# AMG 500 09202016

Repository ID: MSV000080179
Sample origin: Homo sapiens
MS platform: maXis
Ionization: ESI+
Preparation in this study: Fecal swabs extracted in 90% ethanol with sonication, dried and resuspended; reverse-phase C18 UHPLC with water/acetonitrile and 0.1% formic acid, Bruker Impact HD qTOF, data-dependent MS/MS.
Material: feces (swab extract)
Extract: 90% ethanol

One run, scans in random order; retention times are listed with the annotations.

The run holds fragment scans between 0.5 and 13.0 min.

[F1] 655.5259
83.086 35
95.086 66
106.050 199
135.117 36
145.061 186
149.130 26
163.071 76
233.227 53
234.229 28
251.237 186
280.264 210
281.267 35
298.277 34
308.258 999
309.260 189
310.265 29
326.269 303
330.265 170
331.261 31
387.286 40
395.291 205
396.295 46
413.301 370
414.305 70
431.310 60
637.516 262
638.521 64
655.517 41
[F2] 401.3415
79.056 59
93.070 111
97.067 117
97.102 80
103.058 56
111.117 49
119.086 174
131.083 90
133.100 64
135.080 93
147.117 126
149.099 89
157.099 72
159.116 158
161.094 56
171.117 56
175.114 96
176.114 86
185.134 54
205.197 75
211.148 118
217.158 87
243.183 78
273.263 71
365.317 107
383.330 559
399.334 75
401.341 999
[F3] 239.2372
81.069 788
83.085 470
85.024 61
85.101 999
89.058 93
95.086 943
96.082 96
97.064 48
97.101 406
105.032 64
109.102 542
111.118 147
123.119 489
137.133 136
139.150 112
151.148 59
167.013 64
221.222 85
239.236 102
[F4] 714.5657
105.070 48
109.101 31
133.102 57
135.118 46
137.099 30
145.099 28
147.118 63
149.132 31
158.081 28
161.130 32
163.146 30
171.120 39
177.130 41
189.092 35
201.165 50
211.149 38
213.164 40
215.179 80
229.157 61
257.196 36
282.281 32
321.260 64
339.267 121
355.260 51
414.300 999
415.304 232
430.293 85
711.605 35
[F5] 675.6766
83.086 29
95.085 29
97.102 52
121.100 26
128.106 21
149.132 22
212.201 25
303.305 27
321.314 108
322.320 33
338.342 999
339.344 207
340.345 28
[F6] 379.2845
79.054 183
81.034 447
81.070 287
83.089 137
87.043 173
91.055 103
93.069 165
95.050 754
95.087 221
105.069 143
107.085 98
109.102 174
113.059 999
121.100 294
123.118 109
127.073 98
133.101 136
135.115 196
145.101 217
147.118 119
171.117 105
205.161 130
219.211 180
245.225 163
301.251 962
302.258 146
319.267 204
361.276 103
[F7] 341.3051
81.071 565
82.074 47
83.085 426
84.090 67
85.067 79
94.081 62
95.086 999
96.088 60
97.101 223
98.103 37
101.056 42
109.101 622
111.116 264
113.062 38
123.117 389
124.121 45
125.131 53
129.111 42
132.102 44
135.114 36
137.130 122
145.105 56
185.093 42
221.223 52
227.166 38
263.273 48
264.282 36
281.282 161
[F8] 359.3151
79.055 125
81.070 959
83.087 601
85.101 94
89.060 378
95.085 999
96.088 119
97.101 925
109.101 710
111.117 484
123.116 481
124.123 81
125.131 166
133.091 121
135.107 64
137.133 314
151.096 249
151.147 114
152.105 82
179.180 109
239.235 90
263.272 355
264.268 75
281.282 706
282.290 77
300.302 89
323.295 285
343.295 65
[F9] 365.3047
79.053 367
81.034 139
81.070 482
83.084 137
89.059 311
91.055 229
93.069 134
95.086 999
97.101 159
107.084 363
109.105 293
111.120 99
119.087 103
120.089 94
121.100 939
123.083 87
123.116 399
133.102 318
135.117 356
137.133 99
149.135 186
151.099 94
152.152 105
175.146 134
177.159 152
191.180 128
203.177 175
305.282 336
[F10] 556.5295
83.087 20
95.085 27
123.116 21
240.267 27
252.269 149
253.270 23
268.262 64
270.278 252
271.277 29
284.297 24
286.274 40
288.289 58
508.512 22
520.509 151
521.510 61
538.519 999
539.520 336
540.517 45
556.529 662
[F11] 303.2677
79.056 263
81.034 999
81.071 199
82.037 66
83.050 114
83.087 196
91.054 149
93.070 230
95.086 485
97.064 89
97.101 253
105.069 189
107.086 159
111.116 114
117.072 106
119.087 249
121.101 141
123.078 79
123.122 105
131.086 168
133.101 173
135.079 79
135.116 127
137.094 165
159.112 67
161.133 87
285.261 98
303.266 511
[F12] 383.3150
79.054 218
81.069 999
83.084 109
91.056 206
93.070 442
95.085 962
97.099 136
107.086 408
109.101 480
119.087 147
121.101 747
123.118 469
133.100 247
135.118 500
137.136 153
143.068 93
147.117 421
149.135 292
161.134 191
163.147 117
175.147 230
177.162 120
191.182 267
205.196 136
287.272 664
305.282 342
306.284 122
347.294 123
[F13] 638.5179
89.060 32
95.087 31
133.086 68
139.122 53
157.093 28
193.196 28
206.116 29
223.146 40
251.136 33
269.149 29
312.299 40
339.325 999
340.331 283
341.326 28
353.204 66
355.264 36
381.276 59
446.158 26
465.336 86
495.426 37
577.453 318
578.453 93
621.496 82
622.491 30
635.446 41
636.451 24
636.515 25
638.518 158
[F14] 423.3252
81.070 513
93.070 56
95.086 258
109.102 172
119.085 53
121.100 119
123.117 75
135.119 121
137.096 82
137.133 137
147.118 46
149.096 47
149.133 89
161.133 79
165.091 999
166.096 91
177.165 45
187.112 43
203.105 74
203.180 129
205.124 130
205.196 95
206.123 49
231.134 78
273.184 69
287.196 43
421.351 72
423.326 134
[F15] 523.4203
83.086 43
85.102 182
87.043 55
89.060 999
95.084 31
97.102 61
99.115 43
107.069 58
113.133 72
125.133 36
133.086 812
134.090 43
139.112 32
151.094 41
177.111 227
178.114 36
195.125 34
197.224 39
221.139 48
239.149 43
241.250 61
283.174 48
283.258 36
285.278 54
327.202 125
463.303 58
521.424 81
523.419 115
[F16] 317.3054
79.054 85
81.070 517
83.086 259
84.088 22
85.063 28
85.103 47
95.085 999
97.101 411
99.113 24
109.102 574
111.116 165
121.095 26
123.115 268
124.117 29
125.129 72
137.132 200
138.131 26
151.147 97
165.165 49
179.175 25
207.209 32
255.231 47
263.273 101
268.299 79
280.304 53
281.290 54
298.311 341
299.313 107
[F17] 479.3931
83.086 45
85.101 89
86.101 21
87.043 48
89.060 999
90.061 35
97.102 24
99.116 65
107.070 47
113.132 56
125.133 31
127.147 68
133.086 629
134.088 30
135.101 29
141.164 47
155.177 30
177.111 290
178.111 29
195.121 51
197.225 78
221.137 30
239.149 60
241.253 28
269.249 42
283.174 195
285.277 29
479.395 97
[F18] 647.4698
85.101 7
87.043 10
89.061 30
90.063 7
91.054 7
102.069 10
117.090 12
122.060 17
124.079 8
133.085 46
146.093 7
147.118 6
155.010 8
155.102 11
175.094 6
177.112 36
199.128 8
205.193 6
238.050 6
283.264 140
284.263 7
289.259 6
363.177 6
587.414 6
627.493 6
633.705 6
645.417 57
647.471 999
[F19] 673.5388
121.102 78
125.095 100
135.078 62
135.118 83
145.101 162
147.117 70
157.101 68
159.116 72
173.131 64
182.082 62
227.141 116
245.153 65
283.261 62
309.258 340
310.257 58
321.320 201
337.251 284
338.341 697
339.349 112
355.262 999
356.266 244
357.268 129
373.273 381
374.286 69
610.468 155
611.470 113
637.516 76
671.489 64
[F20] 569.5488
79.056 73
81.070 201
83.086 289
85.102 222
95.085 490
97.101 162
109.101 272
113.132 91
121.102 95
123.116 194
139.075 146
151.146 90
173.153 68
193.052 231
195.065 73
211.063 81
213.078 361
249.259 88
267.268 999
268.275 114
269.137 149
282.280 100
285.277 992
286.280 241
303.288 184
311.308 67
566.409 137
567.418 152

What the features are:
F1 (655.5259): Ion C37H71N2O7+, likely [M+H]+ of C37H70N2O7; structure open. Class: Carboxylic acids and derivatives. Confidence 0.98. Retention time: 475 s.
Structure candidates for C37H70N2O7 [M+H]+, most likely first: CC(C)CCCCCCCCCCCC(=O)OC(CCCCCCCCCCCC(C)C)CC(=O)NCC(=O)NC(CO)C(=O)O: 0.49; NAGlySer 15:0/17:0, CCCCCCCCCCCCCCC(=O)OC(CCCCCCCC)CCCCCCCC(=O)NCC(=O)NC(CO)C(=O)O: 0.05; none of these: 0.46
Peaks: m/z 95.086 C7H11+; m/z 106.050 C3H8NO3+; m/z 145.061 C5H9N2O3+; m/z 163.071 C5H11N2O4+; m/z 251.237 C17H31O+; m/z 280.264 C18H34NO+; m/z 308.258 C19H34NO2+; m/z 326.269 C19H36NO3+; m/z 330.265 C21H34N2O+•; m/z 395.291 C22H39N2O4+; m/z 413.301 C22H41N2O5+; m/z 431.310 C22H43N2O6+; m/z 637.516 C37H69N2O6+ (H2O lost)
F2 (401.3415): Composition C27H45O2+; not identified further. Retention time: 415 s.
Structure candidates for C27H44O2 [M+H]+, most likely first: alfacalcidol, C=C1C(=CC=C2CCCC3(C)C2CCC3C(C)CCCC(C)C)CC(O)CC1O: 0.25; 7-Dehydrocholesterol 5,6-oxide, CC(C)CCCC(C)C1CCC2C3=CC4OC45CC(O)CCC5(C)C3CCC21C: 0.09; Cholesta-5,7-diene-1,3-diol, CC(C)CCCC(C)C1CCC2C3=CC=C4CC(O)CC(O)C4(C)C3CCC21C: 0.07; 7-alpha-hydroxy-4-cholesten-3-one, CC(C)CCCC(C)C1CCC2C3C(O)CC4=CC(=O)CCC4(C)C3CCC12C: 0.07; none of these: 0.52
Peaks: m/z 93.070 C7H9+; m/z 97.102 C7H13+; m/z 111.117 C8H15+; m/z 119.086 C9H11+; m/z 135.080 C9H11O+; m/z 147.117 C11H15+; m/z 159.116 C12H15+; m/z 171.117 C13H15+; m/z 211.148 C16H19+ (C11H26O2 lost); m/z 217.158 C15H21O+ (C12H24O lost); m/z 383.330 C27H43O+ (H2O lost)
F3 (239.2372): Composition C16H31O+; not identified further. Class: Fatty Acyls. Retention time: 391 s.
Peaks: m/z 81.069 C6H9+ (C10H22O lost); m/z 83.085 C6H11+ (C10H20O lost); m/z 85.101 C6H13+ (C10H18O lost); m/z 95.086 C7H11+ (C9H20O lost); m/z 97.064 C6H9O+ (C10H22 lost); m/z 97.101 C7H13+ (C9H18O lost); m/z 109.102 C8H13+ (C8H18O lost); m/z 137.133 C10H17+ (C6H14O lost); m/z 151.148 C11H19+ (C5H12O lost); m/z 239.236 precursor
F4 (714.5657): Ion C44H76NO6+, likely [M+H]+ of C44H75NO6; structure open. Retention time: 486 s.
Structure candidates for C44H75NO6 [M+H]+, most likely first: CCCCCCCCC=CCCCCCCCC(=O)OC1CCC2(C)C(CCC3C2CC(O)C2(C)C(C(C)CCC(=O)NCC(=O)O)CCC32)C1 (in silico): 0.10; CCCCCCCCC=CCCCCCCCC(=O)OC1CC2C(CCC3CC(O)CCC32C)C2CCC(C(C)CCC(=O)NCC(=O)O)C12C (in silico): 0.03; none of these: 0.87
Peaks: m/z 105.070 C8H9+; m/z 215.179 C16H23+; m/z 339.267 C24H35O+; m/z 414.300 C26H40NO3+; m/z 430.293 C26H40NO4+
F5 (675.6766): Composition C44H87N2O2+; not identified further. Class: Fatty Acyls. Confidence 0.99. Retention time: 444 s.
Peaks: m/z 97.102 C7H13+; m/z 321.314 C22H41O+; m/z 338.342 C22H44NO+
F6 (379.2845): Composition C23H39O4+; not identified further. Confidence 1.00. Retention time: 337 s.
Peaks: m/z 79.054 C6H7+; m/z 81.034 C5H5O+; m/z 81.070 C6H9+; m/z 87.043 C4H7O2+; m/z 91.055 C7H7+; m/z 95.050 C6H7O+; m/z 105.069 C8H9+; m/z 107.085 C8H11+; m/z 113.059 C6H9O2+; m/z 121.100 C9H13+; m/z 133.101 C10H13+; m/z 145.101 C11H13+; m/z 171.117 C13H15+; m/z 219.211 C16H27+ (C7H12O4 lost); m/z 301.251 C21H33O+ (C2H6O3 lost)
F7 (341.3051): Composition C21H41O3+; not identified further. Confidence 0.99. Retention time: 369 s.
Peaks: m/z 81.071 C6H9+; m/z 83.085 C6H11+; m/z 95.086 C7H11+; m/z 97.101 C7H13+; m/z 109.101 C8H13+; m/z 111.116 C8H15+; m/z 123.117 C9H15+; m/z 125.131 C9H17+; m/z 263.273 C19H35+ (C2H6O3 lost)
F8 (359.3151): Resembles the [M+H]+ spectrum of 2,4-dihydroxyheptadecyl acetate (CCCCCCCCCCCCCC(O)CC(O)COC(C)=O, m/z 331.2843); the precursor differs by +C2H4. Formula C21H42O4, [M+H]+. Treat the relationship as a lead only. Retention time: 370 s.
Peaks: m/z 79.055 C6H7+; m/z 81.070 C6H9+; m/z 95.085 C7H11+; m/z 97.101 C7H13+; m/z 109.101 C8H13+; m/z 111.117 C8H15+; m/z 123.116 C9H15+; m/z 125.131 C9H17+; m/z 151.147 C11H19+; m/z 263.272 C19H35+ (C2H8O4 lost)
F9 (365.3047): Composition C23H41O3+; not identified further. Confidence 1.00. Retention time: 347 s.
Peaks: m/z 79.053 C6H7+; m/z 81.034 C5H5O+; m/z 81.070 C6H9+; m/z 91.055 C7H7+; m/z 93.069 C7H9+; m/z 95.086 C7H11+; m/z 97.101 C7H13+; m/z 123.116 C9H15+; m/z 133.102 C10H13+; m/z 135.117 C10H15+; m/z 137.133 C10H17+; m/z 191.180 C14H23+ (C9H18O3 lost)
F10 (556.5295): Ion C34H70NO4+, likely [M+H]+ of C34H69NO4; structure open. Retention time: 483 s.
Peaks: m/z 252.269 C17H34N+; m/z 268.262 C17H34NO+; m/z 270.278 C17H36NO+; m/z 286.274 C17H36NO2+; m/z 288.289 C17H38NO2+; m/z 520.509 C34H66NO2+ (2 H2O lost); m/z 538.519 C34H68NO3+ (H2O lost); m/z 556.529 precursor
F11 (303.2677): Composition C21H35O+; not identified further. Confidence 1.00. Retention time: 349 s.
Structure candidates for C21H34O [M+H]+, most likely first: 2-[(8Z,11Z)-heptadeca-8,11-dienyl]furan, CCCCCC=CCC=CCCCCCCCc1ccco1: 0.11; none of these: 0.89
Peaks: m/z 81.034 C5H5O+; m/z 91.054 C7H7+; m/z 93.070 C7H9+; m/z 95.086 C7H11+; m/z 97.101 C7H13+; m/z 105.069 C8H9+ (C13H26O lost); m/z 107.086 C8H11+ (C13H24O lost); m/z 111.116 C8H15+ (C13H20O lost); m/z 121.101 C9H13+ (C12H22O lost); m/z 133.101 C10H13+ (C11H22O lost); m/z 135.079 C9H11O+ (C12H24 lost); m/z 161.133 C12H17+ (C9H18O lost); m/z 303.266 precursor
F12 (383.3150): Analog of Avocadene 1-acetate (C=CCCCCCCCCCCCC(O)CC(O)COC(C)=O); mass difference +54.0470, +C4H6. That gives C23H42O4 ([M+H]+). The formula is firmer than the structure. Retention time: 347 s.
Peaks: m/z 79.054 C6H7+; m/z 81.069 C6H9+; m/z 93.070 C7H9+; m/z 95.085 C7H11+; m/z 107.086 C8H11+; m/z 109.101 C8H13+; m/z 121.101 C9H13+; m/z 133.100 C10H13+; m/z 147.117 C11H15+; m/z 163.147 C12H19+; m/z 175.147 C13H19+; m/z 287.272 C21H35+ (C2H8O4 lost); m/z 305.282 C21H37O+ (C2H6O3 lost); m/z 347.294 C23H39O2+ (2 H2O lost)
F13 (638.5179): Composition C34H72NO9+; not identified further. Retention time: 425 s.
Peaks: m/z 339.325 C22H43O2+
F14 (423.3252): Composition C29H43O2+; not identified further. Confidence 1.00. Retention time: 478 s.
Structure candidates, most likely first: Vatiquinone, CC(C)=CCCC(C)=CCCC(C)=CCCC(C)(O)CCC1=C(C)C(=O)C(C)=C(C)C1=O as [M+H-H2O]+: 0.30; CC(C)=CCCC(C)=CC=CC(C)=CCCC1(C)CCc2c(C)c(O)c(C)c(C)c2O1 as [M+H]+: 0.10; none of these: 0.60
Peaks: m/z 81.070 C6H9+; m/z 93.070 C7H9+; m/z 95.086 C7H11+; m/z 109.102 C8H13+; m/z 119.085 C9H11+; m/z 123.117 C9H15+; m/z 137.096 C9H13O+; m/z 137.133 C10H17+; m/z 147.118 C11H15+; m/z 149.096 C10H13O+; m/z 149.133 C11H17+; m/z 165.091 C10H13O2+; m/z 187.112 C13H15O+; m/z 203.180 C15H23+; m/z 205.196 C15H25+; m/z 273.184 C18H25O2+ (C11H18 lost); m/z 423.326 precursor
F15 (523.4203): Ion C28H59O8+, likely [M+H]+ of C28H58O8; structure open. Retention time: 322 s.
Structure candidates for C28H58O8 [M+H]+, most likely first: CCCCCCCCCCCCCCOCCOCCOCCOCCOCCOCCOCCO: 0.45; none of these: 0.55
Peaks: m/z 85.102 C6H13+; m/z 87.043 C4H7O2+; m/z 97.102 C7H13+; m/z 107.069 C4H11O3+; m/z 239.149 C10H23O6+; m/z 283.174 C12H27O7+; m/z 285.278 C18H37O2+; m/z 327.202 C14H31O8+ (C14H28 lost); m/z 523.419 precursor
F16 (317.3054): Ion C19H41O3+, likely [M+H]+ of C19H40O3; structure open. Class: Fatty Acyls. Retention time: 329 s.
Peaks: m/z 79.054 C6H7+; m/z 81.070 C6H9+; m/z 83.086 C6H11+; m/z 95.085 C7H11+; m/z 97.101 C7H13+; m/z 109.102 C8H13+; m/z 111.116 C8H15+; m/z 137.132 C10H17+ (C9H24O3 lost); m/z 165.165 C12H21+ (C7H20O3 lost); m/z 255.231 C16H31O2+ (C3H10O lost); m/z 263.273 C19H35+ (3 H2O lost)
F17 (479.3931): Ion C26H55O7+, likely [M+H]+ of C26H54O7; structure open. Confidence 0.97. Retention time: 326 s.
Structure candidates for C26H54O7 [M+H]+, most likely first: 3,6,9,12,15,18-Hexaoxadotriacontan-1-ol, CCCCCCCCCCCCCCOCCOCCOCCOCCOCCOCCO: 0.47; none of these: 0.53
Peaks: m/z 83.086 C6H11+; m/z 85.101 C6H13+; m/z 99.116 C7H15+; m/z 107.070 C4H11O3+; m/z 113.132 C8H17+; m/z 127.147 C9H19+; m/z 141.164 C10H21+; m/z 197.225 C14H29+; m/z 239.149 C10H23O6+; m/z 283.174 C12H27O7+ (C14H28 lost); m/z 479.395 precursor
F18 (647.4698): Ion C33H68NaO10+, likely [M+Na]+ of C33H68O10; structure open. This ion alone may not settle the call. Retention time: 336 s.
Peaks: m/z 85.101 C6H13+; m/z 91.054 C7H7+; m/z 177.112 C8H17O4+; m/z 283.264 C18H35O2+; m/z 587.414 C30H60NaO9+ (C3H8O lost); m/z 647.471 precursor
F19 (673.5388): Ion C42H73O6+, likely [M+H]+ of C42H72O6; structure open. Retention time: 441 s.
Peaks: m/z 121.102 C9H13+; m/z 125.095 C8H13O+; m/z 145.101 C11H13+; m/z 147.117 C11H15+; m/z 157.101 C12H13+; m/z 159.116 C12H15+; m/z 173.131 C13H17+; m/z 245.153 C16H21O2+; m/z 309.258 C23H33+; m/z 337.251 C24H33O+; m/z 355.262 C24H35O2+; m/z 373.273 C24H37O3+; m/z 637.516 C42H69O4+ (2 H2O lost)
F20 (569.5488): Composition C36H73O4+; not identified further. Retention time: 435 s.
Peaks: m/z 81.070 C6H9+; m/z 83.086 C6H11+; m/z 85.102 C6H13+; m/z 95.085 C7H11+; m/z 97.101 C7H13+; m/z 109.101 C8H13+; m/z 113.132 C8H17+; m/z 123.116 C9H15+; m/z 139.075 C8H11O2+; m/z 173.153 C10H21O2+; m/z 267.268 C18H35O+; m/z 285.277 C18H37O2+; m/z 303.288 C18H39O3+
